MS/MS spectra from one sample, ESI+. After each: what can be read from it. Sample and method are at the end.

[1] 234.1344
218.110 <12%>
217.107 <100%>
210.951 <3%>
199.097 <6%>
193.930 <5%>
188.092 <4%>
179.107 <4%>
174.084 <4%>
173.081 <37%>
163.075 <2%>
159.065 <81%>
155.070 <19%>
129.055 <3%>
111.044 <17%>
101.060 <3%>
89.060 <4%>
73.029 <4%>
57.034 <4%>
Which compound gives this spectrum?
The ion is C10H20NO5+. It comes off at 4.8 min.
Peak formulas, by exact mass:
- m/z 217.107 C10H17O5+ (loss of NH3)
- m/z 199.097 C10H15O4+ (loss of H2O + NH3)
- m/z 173.081 C8H13O4+ (loss of C2H7NO)
- m/z 159.065 C7H11O4+ (loss of C3H9NO)
- m/z 155.070 C8H11O3+ (loss of C2H9NO2)
- m/z 111.044 C6H7O2+
- m/z 73.029 C3H5O2+
- m/z 57.034 C3H5O+

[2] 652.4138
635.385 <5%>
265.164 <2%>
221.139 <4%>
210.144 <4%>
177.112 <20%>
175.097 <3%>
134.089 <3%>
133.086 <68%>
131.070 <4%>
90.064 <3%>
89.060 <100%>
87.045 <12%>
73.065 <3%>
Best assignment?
Formula C28H58O15, ion [M+NH4]+. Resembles HO-PEG14-OH (OCCOCCOCCOCCOCCOCCOCCOCCOCCOCCOCCOCCOCCOCCO) but not peak for peak; possibly an isomer. It comes off at 4.8 min.
Peak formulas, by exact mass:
- m/z 221.139 C10H21O5+
- m/z 177.112 C8H17O4+
- m/z 175.097 C8H15O4+
- m/z 133.086 C6H13O3+
- m/z 131.070 C6H11O3+
- m/z 89.060 C4H9O2+
- m/z 87.045 C4H7O2+
- m/z 73.065 C4H9O+

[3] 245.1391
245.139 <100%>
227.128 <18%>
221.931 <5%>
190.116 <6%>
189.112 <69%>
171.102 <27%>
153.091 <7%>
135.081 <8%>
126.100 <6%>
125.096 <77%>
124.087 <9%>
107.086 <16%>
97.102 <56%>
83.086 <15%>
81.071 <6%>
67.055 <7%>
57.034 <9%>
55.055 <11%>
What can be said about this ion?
The ion is C12H21O5+. It comes off at 5.1 min.
Peak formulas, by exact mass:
- m/z 245.139 C12H21O5+ (precursor)
- m/z 227.128 C12H19O4+ (loss of H2O)
- m/z 189.112 C9H17O4+ (loss of C3H4O)
- m/z 171.102 C9H15O3+ (loss of C3H6O2)
- m/z 153.091 C9H13O2+ (loss of C3H8O3)
- m/z 135.081 C9H11O+
- m/z 125.096 C8H13O+
- m/z 107.086 C8H11+
- m/z 97.102 C7H13+
- m/z 83.086 C6H11+
- m/z 81.071 C6H9+
- m/z 67.055 C5H7+
- m/z 57.034 C3H5O+
- m/z 55.055 C4H7+

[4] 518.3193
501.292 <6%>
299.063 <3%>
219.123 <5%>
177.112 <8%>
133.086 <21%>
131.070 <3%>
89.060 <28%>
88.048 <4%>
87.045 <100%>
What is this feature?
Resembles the [M+NH4]+ spectrum of undecaethylene glycol (OCCOCCOCCOCCOCCOCCOCCOCCOCCOCCOCCO, m/z 520.3328); the precursor differs by -H2. That gives C22H44O12 ([M+NH4]+). Treat the relationship as a lead only. It comes off at 5.1 min.
Peak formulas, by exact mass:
- m/z 501.292 C22H45O12+ (loss of NH3)
- m/z 219.123 C10H19O5+
- m/z 177.112 C8H17O4+
- m/z 133.086 C6H13O3+
- m/z 131.070 C6H11O3+
- m/z 89.060 C4H9O2+
- m/z 87.045 C4H7O2+

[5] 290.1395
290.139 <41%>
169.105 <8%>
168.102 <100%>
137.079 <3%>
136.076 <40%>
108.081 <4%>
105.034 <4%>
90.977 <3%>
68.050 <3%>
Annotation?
Neutral formula C16H19NO4 ([M+H]+); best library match Norcocaine, SMILES COC(=O)C1C2CCC(CC1OC(=O)c1ccccc1)N2. It comes off at 5.3 min.
Peak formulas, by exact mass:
- m/z 290.139 C16H20NO4+ (precursor)
- m/z 168.102 C9H14NO2+ (*C1CC2CCC(N2)C1C(=O)OC)
- m/z 136.076 C8H10NO+
- m/z 108.081 C7H10N+
- m/z 105.034 C7H5O+ benzoyl
- m/z 68.050 C4H6N+

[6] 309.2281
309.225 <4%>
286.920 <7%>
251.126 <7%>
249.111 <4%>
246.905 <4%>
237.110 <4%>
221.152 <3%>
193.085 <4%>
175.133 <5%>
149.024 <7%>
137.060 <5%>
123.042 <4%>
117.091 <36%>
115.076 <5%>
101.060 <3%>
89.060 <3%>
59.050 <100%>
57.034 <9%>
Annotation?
Likely formula C15H32O6 ([M+H]+, ion C15H33O6+). Class: Organooxygen compounds. It comes off at 5.7 min.
Peak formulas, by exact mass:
- m/z 309.225 C15H33O6+ (precursor)
- m/z 175.133 C9H19O3+
- m/z 137.060 C8H9O2+
- m/z 117.091 C6H13O2+
- m/z 115.076 C6H11O2+
- m/z 59.050 C3H7O+
- m/z 57.034 C3H5O+
Ranked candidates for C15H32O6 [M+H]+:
- PPG (5), CC(O)COC(C)COC(C)COC(C)COC(C)CO (0.28)
- CC(O)COCC(C)OC(C)COCC(C)OC(C)CO (0.08)
- CC(O)COC(C)COCC(C)OCC(C)OCC(C)O (0.04)
- OCCCOCCCOCCCOCCCOCCCO (0.03)
- other (0.57)

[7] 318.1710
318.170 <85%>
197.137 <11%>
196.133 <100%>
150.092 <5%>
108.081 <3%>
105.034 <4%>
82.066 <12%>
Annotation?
cocaethylene, C18H23NO4, [M+H]+, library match (level 2). SMILES CCOC(=O)C1C(OC(=O)c2ccccc2)CC2CCC1N2C No standard was run, so an isomer is possible. Belongs to Benzene and substituted derivatives. It comes off at 5.8 min.
Peak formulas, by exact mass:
- m/z 318.170 C18H24NO4+ (precursor)
- m/z 196.133 C11H18NO2+ (*C1CC2CCC(C1C(=O)OCC)N2C)
- m/z 150.092 C9H12NO+
- m/z 108.081 C7H10N+
- m/z 105.034 C7H5O+ benzoyl
- m/z 82.066 C5H8N+

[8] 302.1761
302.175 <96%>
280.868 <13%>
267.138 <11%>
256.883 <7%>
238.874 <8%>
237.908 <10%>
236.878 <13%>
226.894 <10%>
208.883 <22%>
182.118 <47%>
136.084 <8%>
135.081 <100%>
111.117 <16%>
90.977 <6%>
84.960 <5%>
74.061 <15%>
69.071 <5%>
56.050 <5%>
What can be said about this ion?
The ion is C18H24NO3+. It comes off at 5.9 min.
Peak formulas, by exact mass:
- m/z 302.175 C18H24NO3+ (precursor)
- m/z 267.138 C18H19O2+ (loss of H2O + NH3)
- m/z 182.118 C10H16NO2+
- m/z 135.081 C9H11O+
- m/z 111.117 C8H15+
- m/z 74.061 C3H8NO+
- m/z 69.071 C5H9+
- m/z 56.050 C3H6N+

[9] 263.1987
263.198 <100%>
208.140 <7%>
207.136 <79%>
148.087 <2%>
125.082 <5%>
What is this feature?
Likely formula C13H22N6 ([M+H]+, ion C13H23N6+). Class: Triazines. It comes off at 6.5 min.
Peak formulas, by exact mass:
- m/z 263.198 C13H23N6+ (precursor)
- m/z 207.136 C9H15N6+ (loss of C4H8)
- m/z 125.082 C5H9N4+
Ranked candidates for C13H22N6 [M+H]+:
- CC(C)(C)Nc1nc(NC2CC2)nc(NC2CC2)n1 (in silico) (0.16)
- C=CCNc1nc(NCC=C)nc(NC(C)(C)C)n1 (in silico) (0.03)
- other (0.81)

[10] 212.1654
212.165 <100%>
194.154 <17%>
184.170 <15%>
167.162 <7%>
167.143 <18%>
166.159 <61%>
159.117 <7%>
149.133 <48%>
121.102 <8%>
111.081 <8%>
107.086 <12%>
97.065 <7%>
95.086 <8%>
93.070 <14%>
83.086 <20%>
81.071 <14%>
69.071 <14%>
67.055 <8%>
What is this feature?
The ion is C12H22NO2+. It comes off at 6.6 min.
Peak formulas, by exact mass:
- m/z 212.165 C12H22NO2+ (precursor)
- m/z 194.154 C12H20NO+ (loss of H2O)
- m/z 184.170 C11H22NO+ (loss of CO)
- m/z 167.143 C11H19O+ (loss of CH3NO)
- m/z 166.159 C11H20N+ (loss of CH2O2)
- m/z 159.117 C12H15+ (loss of 2 H2O + NH3)
- m/z 149.133 C11H17+ (loss of CH5NO2)
- m/z 121.102 C9H13+ (loss of C3H9NO2)
- m/z 111.081 C7H11O+
- m/z 107.086 C8H11+
- m/z 97.065 C6H9O+
- m/z 95.086 C7H11+
- m/z 93.070 C7H9+
- m/z 83.086 C6H11+
- m/z 81.071 C6H9+
- m/z 69.071 C5H9+
- m/z 67.055 C5H7+

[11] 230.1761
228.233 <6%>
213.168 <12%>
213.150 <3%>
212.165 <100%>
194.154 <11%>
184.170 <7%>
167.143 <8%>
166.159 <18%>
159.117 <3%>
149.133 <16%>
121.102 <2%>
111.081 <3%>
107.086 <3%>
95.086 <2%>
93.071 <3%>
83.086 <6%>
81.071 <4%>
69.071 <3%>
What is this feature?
Likely formula C12H23NO3 ([M+H]+, ion C12H24NO3+). It comes off at 6.6 min.
Peak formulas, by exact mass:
- m/z 212.165 C12H22NO2+ (loss of H2O)
- m/z 194.154 C12H20NO+ (loss of 2 H2O)
- m/z 184.170 C11H22NO+ (loss of CH2O2)
- m/z 167.143 C11H19O+ (loss of CH5NO2)
- m/z 166.159 C11H20N+ (loss of CH2O2 + H2O)
- m/z 149.133 C11H17+ (loss of CH7NO3)
- m/z 83.086 C6H11+
Ranked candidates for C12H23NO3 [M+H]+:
- 12-amino-12-oxododecanoic acid, NC(=O)CCCCCCCCCCC(=O)O (in silico) (0.21)
- other (0.79)

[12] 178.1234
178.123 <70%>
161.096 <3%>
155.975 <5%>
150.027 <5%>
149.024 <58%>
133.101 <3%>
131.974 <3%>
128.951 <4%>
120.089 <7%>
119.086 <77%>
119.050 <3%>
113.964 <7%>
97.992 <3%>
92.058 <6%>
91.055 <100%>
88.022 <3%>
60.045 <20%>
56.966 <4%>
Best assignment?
The ion is C11H16NO+. Class: Benzene and substituted derivatives. May be an in-source fragment. It comes off at 6.6 min.
Peak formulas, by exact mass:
- m/z 178.123 C11H16NO+ (precursor)
- m/z 119.086 C9H11+ (loss of C2H5NO)
- m/z 91.055 C7H7+ (loss of C4H9NO)
- m/z 60.045 C2H6NO+

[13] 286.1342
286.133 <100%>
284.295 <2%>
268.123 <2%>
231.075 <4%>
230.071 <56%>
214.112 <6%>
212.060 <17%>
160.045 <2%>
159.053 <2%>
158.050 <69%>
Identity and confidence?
Likely formula C11H19N5O2S ([M+H]+, ion C11H20N5O2S+). Class: Triazines. It comes off at 6.7 min.
Peak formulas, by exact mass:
- m/z 286.133 C11H20N5O2S+ (precursor)
- m/z 230.071 C7H12N5O2S+ (loss of C4H8)
- m/z 214.112 C8H16N5S+ (loss of C3H4O2)
- m/z 212.060 C7H10N5OS+ (loss of C4H10O)
Ranked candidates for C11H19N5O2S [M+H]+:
- CSc1nc(NCCC(=O)O)nc(NC(C)(C)C)n1 (in silico) (0.06)
- CNc1nc(NC(C)(C)C)nc(SCCC(=O)O)n1 (0.06)
- other (0.88)

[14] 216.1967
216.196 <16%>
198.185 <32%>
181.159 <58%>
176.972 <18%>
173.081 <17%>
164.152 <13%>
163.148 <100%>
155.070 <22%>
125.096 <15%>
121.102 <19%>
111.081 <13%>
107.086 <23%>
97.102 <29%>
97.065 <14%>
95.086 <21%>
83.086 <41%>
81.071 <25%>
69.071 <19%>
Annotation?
The ion is C12H26NO2+. It comes off at 6.8 min.
Peak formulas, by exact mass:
- m/z 216.196 C12H26NO2+ (precursor)
- m/z 198.185 C12H24NO+ (loss of H2O)
- m/z 181.159 C12H21O+ (loss of H2O + NH3)
- m/z 163.148 C12H19+ (loss of 2 H2O + NH3)
- m/z 121.102 C9H13+ (loss of C3H13NO2)
- m/z 111.081 C7H11O+
- m/z 107.086 C8H11+
- m/z 97.102 C7H13+
- m/z 97.065 C6H9O+
- m/z 95.086 C7H11+
- m/z 83.086 C6H11+
- m/z 81.071 C6H9+
- m/z 69.071 C5H9+

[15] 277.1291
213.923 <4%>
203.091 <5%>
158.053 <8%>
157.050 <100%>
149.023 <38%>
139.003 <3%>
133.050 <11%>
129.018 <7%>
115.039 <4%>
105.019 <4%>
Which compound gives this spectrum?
Triethyl citrate, CCOC(=O)CC(O)(CC(=O)OCC)C(=O)OCC; C12H20O7, [M+H]+. No standard was run. Class: Carboxylic acids and derivatives. It comes off at 7.0 min.
Peak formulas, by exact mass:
- m/z 203.091 C9H15O5+ (loss of C3H6O2)
- m/z 157.050 C7H9O4+
- m/z 149.023 C8H5O3+
- m/z 133.050 C5H9O4+
- m/z 129.018 C5H5O4+
Ranked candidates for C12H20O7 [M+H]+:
- Triethyl citrate, CCOC(=O)CC(O)(CC(=O)OCC)C(=O)OCC (0.91)
- other (0.09)

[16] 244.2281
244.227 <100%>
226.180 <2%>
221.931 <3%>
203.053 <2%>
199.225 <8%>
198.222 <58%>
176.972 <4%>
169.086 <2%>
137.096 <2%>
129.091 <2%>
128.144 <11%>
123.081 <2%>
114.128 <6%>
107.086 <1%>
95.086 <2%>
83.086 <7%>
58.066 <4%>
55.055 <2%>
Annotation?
Likely formula C14H29NO2 ([M+H]+, ion C14H30NO2+). Class: Carboxylic acids and derivatives. It comes off at 7.1 min.
Peak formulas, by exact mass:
- m/z 244.227 C14H30NO2+ (precursor)
- m/z 198.222 C13H28N+ (loss of CH2O2)
- m/z 128.144 C8H18N+
- m/z 114.128 C7H16N+
- m/z 83.086 C6H11+
- m/z 58.066 C3H8N+
- m/z 55.055 C4H7+

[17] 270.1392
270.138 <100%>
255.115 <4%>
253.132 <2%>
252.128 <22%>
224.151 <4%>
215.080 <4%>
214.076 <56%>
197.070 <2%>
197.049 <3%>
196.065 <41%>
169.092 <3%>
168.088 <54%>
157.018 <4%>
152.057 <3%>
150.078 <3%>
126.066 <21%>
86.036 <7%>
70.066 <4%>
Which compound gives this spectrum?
Likely formula C11H19N5OS ([M+H]+, ion C11H20N5OS+). Class: Triazines. It comes off at 7.1 min.
Peak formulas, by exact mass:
- m/z 270.138 C11H20N5OS+ (precursor)
- m/z 252.128 C11H18N5S+ (loss of H2O)
- m/z 224.151 C10H18N5O+ (loss of CH2S)
- m/z 214.076 C7H12N5OS+ (loss of C4H8)
- m/z 197.049 C7H9N4OS+ (loss of C4H11N)
- m/z 196.065 C7H10N5S+ (loss of C4H10O)
- m/z 168.088 C6H10N5O+
- m/z 157.018 C4H5N4OS+
- m/z 152.057 C5H6N5O+
- m/z 150.078 C6H8N5+
- m/z 126.066 C5H8N3O+
- m/z 70.066 C4H8N+
Ranked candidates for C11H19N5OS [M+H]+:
- CS(=O)c1nc(NC2CC2)nc(NC(C)(C)C)n1 (0.49)
- other (0.51)

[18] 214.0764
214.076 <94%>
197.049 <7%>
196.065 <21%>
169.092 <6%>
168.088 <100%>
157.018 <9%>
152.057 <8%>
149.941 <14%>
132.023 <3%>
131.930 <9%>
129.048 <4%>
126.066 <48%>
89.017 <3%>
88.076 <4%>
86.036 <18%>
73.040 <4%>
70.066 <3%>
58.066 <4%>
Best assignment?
Best ion formula, uncertain: C7H12N5OS+. It comes off at 7.2 min.
Peak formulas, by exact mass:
- m/z 214.076 C7H12N5OS+ (precursor)
- m/z 197.049 C7H9N4OS+ (loss of NH3)
- m/z 196.065 C7H10N5S+ (loss of H2O)
- m/z 168.088 C6H10N5O+ (loss of CH2S)
- m/z 157.018 C4H5N4OS+ (loss of C3H7N)
- m/z 152.057 C5H6N5O+ (loss of C2H6S)
- m/z 126.066 C5H8N3O+ (loss of C2H4N2S)
- m/z 73.040 C2H5N2O+
- m/z 58.066 C3H8N+

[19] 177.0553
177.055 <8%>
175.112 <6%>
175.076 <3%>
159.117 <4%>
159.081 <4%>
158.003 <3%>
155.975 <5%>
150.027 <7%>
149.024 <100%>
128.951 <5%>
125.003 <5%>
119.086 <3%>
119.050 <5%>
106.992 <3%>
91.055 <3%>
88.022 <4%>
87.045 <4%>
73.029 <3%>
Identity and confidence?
The ion is C10H9O3+. May be an in-source fragment. It comes off at 7.2 min.
Peak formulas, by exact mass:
- m/z 177.055 C10H9O3+ (precursor)
- m/z 149.024 C8H5O3+ (loss of C2H4)
- m/z 119.050 C8H7O+ (loss of C2H2O2)

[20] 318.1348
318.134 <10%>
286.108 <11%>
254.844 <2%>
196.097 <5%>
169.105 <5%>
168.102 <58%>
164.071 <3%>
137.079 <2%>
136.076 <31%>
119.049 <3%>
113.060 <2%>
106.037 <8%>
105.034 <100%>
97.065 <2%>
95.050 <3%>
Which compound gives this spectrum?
Likely formula C17H19NO5 ([M+H]+, ion C17H20NO5+). It comes off at 7.3 min.
Peak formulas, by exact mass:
- m/z 318.134 C17H20NO5+ (precursor)
- m/z 286.108 C16H16NO4+ (loss of CH4O)
- m/z 196.097 C10H14NO3+
- m/z 168.102 C9H14NO2+
- m/z 136.076 C8H10NO+
- m/z 105.034 C7H5O+
Ranked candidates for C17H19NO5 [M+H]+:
- COC(=O)C1C(OC(=O)c2ccccc2)CC2CCC1N2C=O (0.42)
- other (0.58)

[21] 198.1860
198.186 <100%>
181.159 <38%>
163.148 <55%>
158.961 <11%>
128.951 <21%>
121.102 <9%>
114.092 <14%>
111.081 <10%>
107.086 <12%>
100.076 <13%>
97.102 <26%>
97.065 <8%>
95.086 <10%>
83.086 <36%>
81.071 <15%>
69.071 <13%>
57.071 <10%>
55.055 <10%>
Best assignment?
The ion is C12H24NO+. It comes off at 7.3 min.
Peak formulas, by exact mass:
- m/z 198.186 C12H24NO+ (precursor)
- m/z 181.159 C12H21O+ (loss of NH3)
- m/z 163.148 C12H19+ (loss of H2O + NH3)
- m/z 121.102 C9H13+ (loss of C3H11NO)
- m/z 114.092 C6H12NO+ (loss of C6H12)
- m/z 111.081 C7H11O+ (loss of C5H13N)
- m/z 107.086 C8H11+ (loss of C4H13NO)
- m/z 100.076 C5H10NO+ (loss of C7H14)
- m/z 97.102 C7H13+
- m/z 97.065 C6H9O+
- m/z 95.086 C7H11+
- m/z 83.086 C6H11+
- m/z 81.071 C6H9+
- m/z 69.071 C5H9+
- m/z 57.071 C4H9+
- m/z 55.055 C4H7+

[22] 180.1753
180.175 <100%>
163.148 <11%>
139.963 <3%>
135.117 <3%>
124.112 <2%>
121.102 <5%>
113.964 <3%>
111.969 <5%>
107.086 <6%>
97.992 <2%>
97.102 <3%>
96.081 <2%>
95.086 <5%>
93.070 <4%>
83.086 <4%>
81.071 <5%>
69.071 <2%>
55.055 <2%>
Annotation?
The ion is C12H22N+. It comes off at 7.3 min.
Peak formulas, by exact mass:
- m/z 180.175 C12H22N+ (precursor)
- m/z 163.148 C12H19+ (loss of NH3)
- m/z 135.117 C10H15+ (loss of C2H7N)
- m/z 124.112 C8H14N+ (loss of C4H8)
- m/z 121.102 C9H13+ (loss of C3H9N)
- m/z 107.086 C8H11+ (loss of C4H11N)
- m/z 97.102 C7H13+ (loss of C5H9N)
- m/z 96.081 C6H10N+ (loss of C6H12)
- m/z 95.086 C7H11+ (loss of C5H11N)
- m/z 93.070 C7H9+ (loss of C5H13N)
- m/z 83.086 C6H11+ (loss of C6H11N)
- m/z 81.071 C6H9+ (loss of C6H13N)
- m/z 69.071 C5H9+
- m/z 55.055 C4H7+

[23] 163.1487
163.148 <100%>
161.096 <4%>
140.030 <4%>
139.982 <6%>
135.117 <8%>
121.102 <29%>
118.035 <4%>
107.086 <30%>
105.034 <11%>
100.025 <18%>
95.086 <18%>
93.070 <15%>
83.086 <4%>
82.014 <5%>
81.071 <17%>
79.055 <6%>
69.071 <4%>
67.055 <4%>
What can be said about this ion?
The ion is C12H19+. It comes off at 7.3 min.
Peak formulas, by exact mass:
- m/z 163.148 C12H19+ (precursor)
- m/z 135.117 C10H15+ (loss of C2H4)
- m/z 121.102 C9H13+ (loss of C3H6)
- m/z 107.086 C8H11+ (loss of C4H8)
- m/z 95.086 C7H11+ (loss of C5H8)
- m/z 93.070 C7H9+ (loss of C5H10)
- m/z 83.086 C6H11+ (loss of C6H8)
- m/z 81.071 C6H9+ (loss of C6H10)
- m/z 79.055 C6H7+ (loss of C6H12)
- m/z 69.071 C5H9+ (loss of C7H10)
- m/z 67.055 C5H7+ (loss of C7H12)

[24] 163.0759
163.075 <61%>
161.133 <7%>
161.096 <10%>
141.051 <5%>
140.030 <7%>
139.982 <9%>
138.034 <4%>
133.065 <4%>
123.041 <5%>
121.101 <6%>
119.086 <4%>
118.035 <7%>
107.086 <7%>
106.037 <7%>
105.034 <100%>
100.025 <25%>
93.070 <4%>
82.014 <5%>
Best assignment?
The ion is C10H11O2+. It comes off at 7.4 min.
Peak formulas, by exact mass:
- m/z 163.075 C10H11O2+ (precursor)
- m/z 133.065 C9H9O+ (loss of CH2O)
- m/z 119.086 C9H11+ (loss of CO2)
- m/z 107.086 C8H11+ (loss of C2O2)
- m/z 105.034 C7H5O+ (loss of C3H6O)
- m/z 93.070 C7H9+ (loss of C3H2O2)
Ranked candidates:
- Benzoylacetone, CC(=O)CC(=O)c1ccccc1 as [M+H]+ (0.30)
- Allyl benzoate, C=CCOC(=O)c1ccccc1 as [M+H]+ (0.07)
- 3-hydroxypropyl benzoate, O=C(OCCCO)c1ccccc1 as [M+H-H2O]+ (0.05)
- 2-hydroxypropyl benzoate, CC(O)COC(=O)c1ccccc1 as [M+H-H2O]+ (0.04)
- other (0.54)

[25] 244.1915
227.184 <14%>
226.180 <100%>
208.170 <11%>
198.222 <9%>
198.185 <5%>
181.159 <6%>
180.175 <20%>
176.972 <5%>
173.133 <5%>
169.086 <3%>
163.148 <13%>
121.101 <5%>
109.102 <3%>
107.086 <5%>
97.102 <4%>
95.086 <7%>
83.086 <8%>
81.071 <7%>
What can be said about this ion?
Likely formula C13H25NO3 ([M+H]+, ion C13H26NO3+). It comes off at 7.4 min.
Peak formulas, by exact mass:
- m/z 226.180 C13H24NO2+ (loss of H2O)
- m/z 208.170 C13H22NO+ (loss of 2 H2O)
- m/z 198.185 C12H24NO+ (loss of CH2O2)
- m/z 181.159 C12H21O+ (loss of CH5NO2)
- m/z 180.175 C12H22N+ (loss of CH2O2 + H2O)
- m/z 173.133 C13H17+ (loss of H9NO3)
- m/z 163.148 C12H19+ (loss of CH7NO3)
- m/z 121.101 C9H13+
- m/z 107.086 C8H11+
- m/z 97.102 C7H13+
- m/z 95.086 C7H11+
- m/z 83.086 C6H11+
- m/z 81.071 C6H9+
Ranked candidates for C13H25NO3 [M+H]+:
- 13-amino-13-oxotridecanoic acid, NC(=O)CCCCCCCCCCCC(=O)O (in silico) (0.21)
- other (0.79)

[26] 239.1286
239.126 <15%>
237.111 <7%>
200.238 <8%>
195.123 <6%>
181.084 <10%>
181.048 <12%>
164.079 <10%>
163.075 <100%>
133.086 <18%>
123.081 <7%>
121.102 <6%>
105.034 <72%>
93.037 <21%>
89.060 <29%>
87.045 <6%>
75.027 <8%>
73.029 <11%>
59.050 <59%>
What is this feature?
Likely formula C13H18O4 ([M+H]+, ion C13H19O4+). It comes off at 7.6 min.
Peak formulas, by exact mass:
- m/z 239.126 C13H19O4+ (precursor)
- m/z 163.075 C10H11O2+ (loss of C3H8O2)
- m/z 133.086 C6H13O3+
- m/z 123.081 C8H11O+
- m/z 121.102 C9H13+
- m/z 105.034 C7H5O+
- m/z 89.060 C4H9O2+
- m/z 87.045 C4H7O2+
- m/z 73.029 C3H5O2+
- m/z 59.050 C3H7O+

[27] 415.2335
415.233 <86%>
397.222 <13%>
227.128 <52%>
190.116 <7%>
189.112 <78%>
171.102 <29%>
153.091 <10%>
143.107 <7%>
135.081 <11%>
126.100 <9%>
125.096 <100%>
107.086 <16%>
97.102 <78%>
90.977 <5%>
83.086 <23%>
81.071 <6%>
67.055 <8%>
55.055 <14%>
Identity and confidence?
The ion is C21H35O8+. It comes off at 7.8 min.
Peak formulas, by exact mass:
- m/z 415.233 C21H35O8+ (precursor)
- m/z 397.222 C21H33O7+ (loss of H2O)
- m/z 227.128 C12H19O4+
- m/z 189.112 C9H17O4+
- m/z 171.102 C9H15O3+
- m/z 153.091 C9H13O2+
- m/z 143.107 C8H15O2+
- m/z 135.081 C9H11O+
- m/z 125.096 C8H13O+
- m/z 107.086 C8H11+
- m/z 97.102 C7H13+
- m/z 83.086 C6H11+
- m/z 81.071 C6H9+
- m/z 67.055 C5H7+
- m/z 55.055 C4H7+

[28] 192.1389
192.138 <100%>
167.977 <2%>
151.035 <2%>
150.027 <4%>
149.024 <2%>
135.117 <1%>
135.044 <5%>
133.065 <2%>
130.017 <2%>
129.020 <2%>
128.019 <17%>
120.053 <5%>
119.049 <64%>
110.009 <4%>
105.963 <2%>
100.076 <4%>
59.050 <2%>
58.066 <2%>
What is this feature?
The ion is C12H18NO+. It comes off at 7.9 min.
Peak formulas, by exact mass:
- m/z 192.138 C12H18NO+ (precursor)
- m/z 119.049 C8H7O+ (loss of C4H11N)
- m/z 100.076 C5H10NO+ (loss of C7H8)

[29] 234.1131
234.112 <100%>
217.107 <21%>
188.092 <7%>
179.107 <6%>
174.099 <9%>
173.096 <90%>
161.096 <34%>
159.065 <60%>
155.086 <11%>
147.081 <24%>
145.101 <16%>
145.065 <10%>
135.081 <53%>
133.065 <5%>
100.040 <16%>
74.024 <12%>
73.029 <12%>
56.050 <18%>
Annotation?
Likely formula C13H15NO3 ([M+H]+, ion C13H16NO3+). It comes off at 7.9 min.
Peak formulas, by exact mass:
- m/z 234.112 C13H16NO3+ (precursor)
- m/z 179.107 C11H15O2+ (loss of C2HNO)
- m/z 173.096 C12H13O+ (loss of CH3NO2)
- m/z 161.096 C11H13O+ (loss of C2H3NO2)
- m/z 155.086 C12H11+ (loss of CH5NO3)
- m/z 147.081 C10H11O+ (loss of C3H5NO2)
- m/z 145.101 C11H13+ (loss of C2H3NO3)
- m/z 145.065 C10H9O+ (loss of C3H7NO2)
- m/z 135.081 C9H11O+ (loss of C4H5NO2)
- m/z 133.065 C9H9O+
- m/z 100.040 C4H6NO2+
- m/z 74.024 C2H4NO2+
- m/z 73.029 C3H5O2+
- m/z 56.050 C3H6N+

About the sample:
Mass spectrometer: Q Exactive HF-X
Study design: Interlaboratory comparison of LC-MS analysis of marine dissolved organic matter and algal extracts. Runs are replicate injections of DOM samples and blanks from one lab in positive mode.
Method: positive mode, MS2, Q Exactive HF-X
Run type: blank
Dataset: DOM Interlab-LCMS 2021 - lab 18
Keywords: DOM, Interlab LCMS
